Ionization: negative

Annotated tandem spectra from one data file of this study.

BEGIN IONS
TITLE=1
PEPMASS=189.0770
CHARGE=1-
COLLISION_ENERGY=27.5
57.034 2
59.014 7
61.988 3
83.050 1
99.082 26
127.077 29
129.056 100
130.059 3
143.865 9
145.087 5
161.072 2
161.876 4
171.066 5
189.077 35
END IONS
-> Composition C8H13O5-; not identified further.
Peak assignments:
  189.077 precursor
  171.066 C8H11O4- (H2O lost)
  145.087 C7H13O3- (CO2 lost)
  129.056 C6H9O3- (C2H4O2 lost)
  127.077 C7H11O2- (CH2O3 lost)
  99.082 C6H11O- (C2H2O4 lost)
  59.014 C2H3O2- (C6H10O3 lost)

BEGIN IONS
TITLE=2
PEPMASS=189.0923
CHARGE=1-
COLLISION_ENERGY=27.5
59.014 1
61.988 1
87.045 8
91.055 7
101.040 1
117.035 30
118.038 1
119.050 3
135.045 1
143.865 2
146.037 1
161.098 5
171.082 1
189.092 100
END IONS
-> Likely formula C12H14O2 ([M-H]-, ion C12H13O2-). Likely class: Benzene and substituted derivatives.
Candidates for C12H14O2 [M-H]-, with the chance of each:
  CC(C)C(=O)C(O)=Cc1ccccc1 (in silico): 12%
  CCCC(=O)C(O)=Cc1ccccc1 (in silico): 3%
  something else: 85%
Peak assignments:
  189.092 precursor
  161.098 C11H13O- (CO lost)
  135.045 C8H7O2- (C4H6 lost)
  119.050 C8H7O- (C4H6O lost)
  117.035 C8H5O- (C4H8O lost)
  91.055 C7H7- (C5H6O2 lost)
  87.045 C4H7O2- (C8H6 lost)

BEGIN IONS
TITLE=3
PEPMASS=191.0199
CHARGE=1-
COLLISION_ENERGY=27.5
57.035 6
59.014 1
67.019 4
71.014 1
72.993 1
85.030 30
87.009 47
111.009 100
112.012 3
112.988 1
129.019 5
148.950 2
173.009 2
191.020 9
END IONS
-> Citric acid, C6H8O7, [M-H]-, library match (level 2). SMILES C(C(=O)O)C(O)(CC(=O)O)C(=O)O. Compound class: Carboxylic acids and derivatives.
Peak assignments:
  191.020 precursor
  173.009 C6H5O6- (H2O lost)
  129.019 C5H5O4- (CH2O3 lost)
  111.009 C5H3O3- (CH4O4 lost)
  87.009 C3H3O3- (C3H4O4 lost)
  85.030 C4H5O2- (C2H2O5 lost)
  57.035 C3H5O- (C3H2O6 lost)

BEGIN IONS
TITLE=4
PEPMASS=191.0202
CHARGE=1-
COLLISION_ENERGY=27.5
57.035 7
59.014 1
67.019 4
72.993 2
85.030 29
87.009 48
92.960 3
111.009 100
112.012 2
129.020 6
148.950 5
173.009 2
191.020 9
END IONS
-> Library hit: Citric acid; C6H8O7; [M-H]-; C(=O)(O)C(O)(CC(=O)O)CC(=O)O. Class: Carboxylic acids and derivatives.
Peak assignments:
  191.020 precursor
  173.009 C6H5O6- (H2O lost)
  129.020 C5H5O4- (CH2O3 lost)
  111.009 C5H3O3- (CH4O4 lost)
  87.009 C3H3O3- (C3H4O4 lost)
  85.030 C4H5O2- (C2H2O5 lost)
  57.035 C3H5O- (C3H2O6 lost)

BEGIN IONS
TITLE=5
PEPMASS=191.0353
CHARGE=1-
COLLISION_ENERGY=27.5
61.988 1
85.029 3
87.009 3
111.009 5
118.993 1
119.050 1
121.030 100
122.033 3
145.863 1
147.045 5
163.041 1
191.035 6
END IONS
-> Likely formula C10H8O4 ([M-H]-, ion C10H7O4-).
Peak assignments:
  191.035 precursor
  147.045 C9H7O2- (CO2 lost)
  121.030 C7H5O2- (C3H2O2 lost)
  111.009 C5H3O3- (C5H4O lost)

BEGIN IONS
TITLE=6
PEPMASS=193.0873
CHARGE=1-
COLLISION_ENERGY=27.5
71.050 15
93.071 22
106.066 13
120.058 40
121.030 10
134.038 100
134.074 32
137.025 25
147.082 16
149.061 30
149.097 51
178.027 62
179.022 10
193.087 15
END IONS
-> Composition C11H13O3-; not identified further.
Peak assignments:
  193.087 precursor
  149.097 C10H13O- (CO2 lost)
  149.061 C9H9O2- (C2H4O lost)
  147.082 C10H11O- (CH2O2 lost)
  137.025 C7H5O3- (C4H8 lost)
  134.074 C9H10O-•
  134.038 C8H6O2-•
  121.030 C7H5O2- (C4H8O lost)
  120.058 C8H8O-•
  93.071 C7H9- (C4H4O3 lost)
  71.050 C4H7O- (C7H6O2 lost)

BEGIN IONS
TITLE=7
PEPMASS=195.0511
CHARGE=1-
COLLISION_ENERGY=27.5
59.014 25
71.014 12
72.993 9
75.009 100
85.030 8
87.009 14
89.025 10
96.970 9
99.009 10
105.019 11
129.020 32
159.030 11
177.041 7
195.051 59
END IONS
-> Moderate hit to Gluconic acid, O=C(O)C(O)C(O)C(O)C(O)CO; C6H12O7 as [M-H]-. The formula is firmer than the structure. Compound class: Organooxygen compounds.
Peak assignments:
  195.051 precursor
  177.041 C6H9O6- (H2O lost)
  159.030 C6H7O5- (2 H2O lost)
  129.020 C5H5O4- (CH6O3 lost)
  99.009 C4H3O3- (C2H8O4 lost)
  89.025 C3H5O3- (C3H6O4 lost)
  87.009 C3H3O3- (C3H8O4 lost)
  85.030 C4H5O2- (C2H6O5 lost)
  75.009 C2H3O3- (C4H8O4 lost)
  72.993 C2HO3- (C4H10O4 lost)
  71.014 C3H3O2- (C3H8O5 lost)
  59.014 C2H3O2- (C4H8O5 lost)

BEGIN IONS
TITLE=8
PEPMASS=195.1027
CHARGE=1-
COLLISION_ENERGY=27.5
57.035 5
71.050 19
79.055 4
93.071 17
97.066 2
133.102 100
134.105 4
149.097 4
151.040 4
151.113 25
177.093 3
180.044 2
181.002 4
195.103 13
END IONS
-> Likely formula C11H16O3 ([M-H]-, ion C11H15O3-).
Peak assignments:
  195.103 precursor
  151.113 C10H15O- (CO2 lost)
  149.097 C10H13O- (CH2O2 lost)
  133.102 C10H13- (CH2O3 lost)
  93.071 C7H9- (C4H6O3 lost)
  79.055 C6H7- (C5H8O3 lost)
  71.050 C4H7O- (C7H8O2 lost)
  57.035 C3H5O- (C8H10O2 lost)

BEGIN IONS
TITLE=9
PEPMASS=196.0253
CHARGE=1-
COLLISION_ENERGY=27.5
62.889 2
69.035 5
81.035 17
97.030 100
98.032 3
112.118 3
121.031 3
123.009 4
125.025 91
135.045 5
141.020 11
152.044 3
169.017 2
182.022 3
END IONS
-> Likely formula C8H7NO5 ([M-H]-, ion C8H6NO5-).
Peak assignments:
  141.020 C6H5O4- (C2HNO lost)
  125.025 C6H5O3- (C2HNO2 lost)
  97.030 C5H5O2- (C3HNO3 lost)
  81.035 C5H5O- (C3HNO4 lost)

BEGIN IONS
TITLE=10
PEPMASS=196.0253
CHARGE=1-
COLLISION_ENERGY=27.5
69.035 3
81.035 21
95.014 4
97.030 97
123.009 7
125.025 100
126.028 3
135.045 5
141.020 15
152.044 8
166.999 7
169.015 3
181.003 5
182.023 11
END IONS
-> Likely formula C8H7NO5 ([M-H]-, ion C8H6NO5-).
Peak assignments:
  141.020 C6H5O4- (C2HNO lost)
  125.025 C6H5O3- (C2HNO2 lost)
  97.030 C5H5O2- (C3HNO3 lost)
  81.035 C5H5O- (C3HNO4 lost)

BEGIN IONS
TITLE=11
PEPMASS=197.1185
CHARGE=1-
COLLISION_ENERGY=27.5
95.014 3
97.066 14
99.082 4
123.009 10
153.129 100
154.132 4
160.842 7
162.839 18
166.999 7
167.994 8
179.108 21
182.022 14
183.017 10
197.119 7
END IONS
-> Composition C11H17O3-; not identified further.
Peak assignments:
  197.119 precursor
  179.108 C11H15O2- (H2O lost)
  153.129 C10H17O- (CO2 lost)
  99.082 C6H11O- (C5H6O2 lost)
  97.066 C6H9O- (C5H8O2 lost)

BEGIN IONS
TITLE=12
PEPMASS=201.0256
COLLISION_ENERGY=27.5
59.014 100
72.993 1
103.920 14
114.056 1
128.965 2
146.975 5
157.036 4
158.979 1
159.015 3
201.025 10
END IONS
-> Unknown.
